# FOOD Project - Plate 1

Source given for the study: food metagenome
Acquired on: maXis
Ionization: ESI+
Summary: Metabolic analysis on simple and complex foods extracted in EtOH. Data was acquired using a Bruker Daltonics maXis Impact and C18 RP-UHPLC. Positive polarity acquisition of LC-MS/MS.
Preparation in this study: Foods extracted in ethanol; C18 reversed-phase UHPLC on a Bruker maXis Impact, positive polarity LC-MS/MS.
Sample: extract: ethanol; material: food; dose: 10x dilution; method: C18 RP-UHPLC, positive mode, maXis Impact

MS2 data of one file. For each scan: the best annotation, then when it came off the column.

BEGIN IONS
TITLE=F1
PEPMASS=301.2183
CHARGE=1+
245.155 14 C16H21O2+ (C4H8 lost)
232.143 15
231.139 100 C15H19O2+ (C5H10 lost)
219.139 41 C14H19O2+ (C6H10 lost)
217.123 11 C14H17O2+ (C6H12 lost)
206.127 10
205.124 96 C13H17O2+ (C7H12 lost)
189.092 11 C12H13O2+ (C8H16 lost)
177.092 12 C11H13O2+ (C9H16 lost)
163.076 21 C10H11O2+ (C10H18 lost)
162.069 9
157.065 10 C11H9O+ (C9H20O lost)
148.052 20
131.050 11 C9H7O+ (C11H22O lost)
END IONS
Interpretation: The ion is C20H29O2+. RT 7.21 min.
Candidates for C20H28O2 [M+H]+, with the chance of each: C=C(C)c1cc2c(c(OC)c1O)C1(C)CCCC(C)(C)C1C2: 0.09; COc1c(C(C)C)cc2c(c1O)C1=C(CC2)C(C)(C)CCC1 (in silico): 0.03; something else: 0.88

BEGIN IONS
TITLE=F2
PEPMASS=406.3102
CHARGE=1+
406.310 42 C23H40N3O3+ precursor
388.300 9 C23H38N3O2+ (H2O lost)
361.306 26
360.303 100 C22H38N3O+ (CH2O2 lost)
332.307 6 C21H38N3+ (C2H2O3 lost)
289.264 6 C19H33N2+ (C4H7NO3 lost)
152.082 8 C7H10N3O+
150.068 7
126.068 6
122.071 4
END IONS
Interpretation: Likely formula C23H39N3O3 ([M+H]+, ion C23H40N3O3+). RT 7.32 min.

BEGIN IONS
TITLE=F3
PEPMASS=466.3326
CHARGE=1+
466.333 11 C23H49NO6P+ precursor
448.322 5 C23H47NO5P+ (H2O lost)
392.295 6 C20H43NO4P+ (C3H6O2 lost)
313.330 5
312.328 20 C20H42NO+ (C3H7O5P lost)
295.320 22
294.317 100 C20H40N+ (C3H9O6P lost)
155.011 7 C3H8O5P+
END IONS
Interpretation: Likely formula C23H48NO6P ([M+H]+, ion C23H49NO6P+). Likely class: Glycerophospholipids. RT 7.45 min.
Candidates for C23H48NO6P [M+H]+, with the chance of each: CCCCCCCCC=CCCCCCCCCNCCOP(=O)(O)OCC(O)CO (in silico): 0.09; something else: 0.91

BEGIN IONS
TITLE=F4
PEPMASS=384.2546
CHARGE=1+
384.256 26 C24H34NO3+ precursor
283.178 6
175.077 7 C11H11O2+
161.061 6 C10H9O2+
136.047 6
135.046 100 C8H7O2+
131.050 13 C9H7O+
110.066 5
END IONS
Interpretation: The ion is C24H34NO3+. RT 7.68 min.

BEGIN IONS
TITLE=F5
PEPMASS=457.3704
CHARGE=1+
412.370 26
411.366 100 C29H47O+ (CH2O2 lost)
393.356 16 C29H45+ (CH2O2 + H2O lost)
231.212 23 C17H27+
203.180 44 C15H23+
191.180 22 C14H23+
189.165 34 C14H21+
163.149 41 C12H19+
149.134 26 C11H17+
135.117 19 C10H15+
121.102 25 C9H13+
109.102 17 C8H13+
107.086 16 C8H11+
95.086 23 C7H11+
END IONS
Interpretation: Likely formula C30H48O3 ([M+H]+, ion C30H49O3+). RT 8.05 min.
Candidates for C30H48O3 [M+H]+, with the chance of each: Oleanolic acid, CC1(C)CCC2(C(=O)O)CCC3(C)C(=CCC4C5(C)CCC(O)C(C)(C)C5CCC43C)C2C1: 0.30; Ursolic acid, CC1CCC2(C(=O)O)CCC3(C)C(=CCC4C5(C)CCC(O)C(C)(C)C5CCC43C)C2C1C: 0.15; CC(C)=C1CCC2(C(=O)O)CCC3(C)C(CCC4C5(C)CCC(O)C(C)(C)C5CCC43C)C12: 0.08; 28-oxoallobetulin, CC1(C)CCC23CCC4(C)C(CCC5C6(C)CCC(O)C(C)(C)C6CCC54C)C2C1OC3=O: 0.04; Maprounic acid, CC1(C)CCC2(C(=O)O)CC=C3C(C)(CCC4C3(C)CCC3C(C)(C)C(O)CCC43C)C2C1: 0.03; something else: 0.40

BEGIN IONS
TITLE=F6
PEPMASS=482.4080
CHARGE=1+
480.558 37
337.220 10
301.216 13
284.181 19
283.177 64 C12H27O7+ (C13H29N lost)
239.151 10 C10H23O6+
195.124 11 C8H19O5+
177.113 40
157.085 42
134.091 15
133.087 100
89.061 71
END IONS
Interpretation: Likely formula C25H52O7 ([M+NH4]+, ion C25H56NO7+). Likely class: Organooxygen compounds. RT 7.84 min.
Candidates for C25H52O7 [M+NH4]+, with the chance of each: CCCCCCCCCCCCCOCCOCCOCCOCCOCCOCCO: 0.50; something else: 0.50

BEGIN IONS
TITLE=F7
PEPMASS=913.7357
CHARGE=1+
457.368 9 C30H49O3+
440.362 30
439.360 100 C30H47O2+
412.366 25
411.364 96 C29H47O+
393.357 11 C29H45+
249.186 34 C16H25O2+
247.171 9 C16H23O2+
235.169 9 C15H23O2+
207.177 8 C14H23O+
205.195 12 C15H25+
203.181 28 C15H23+
191.181 67 C14H23+
163.149 12 C12H19+
END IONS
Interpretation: The ion is C60H97O6+. RT 8.06 min.

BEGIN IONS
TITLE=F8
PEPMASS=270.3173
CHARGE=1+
270.317 100 C18H40N+ precursor
154.941 3
136.931 5
85.102 16 C6H13+ (C12H27N lost)
71.087 10 C5H11+ (C13H29N lost)
END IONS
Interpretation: The ion is C18H40N+. Likely class: Organonitrogen compounds. RT 7.48 min.
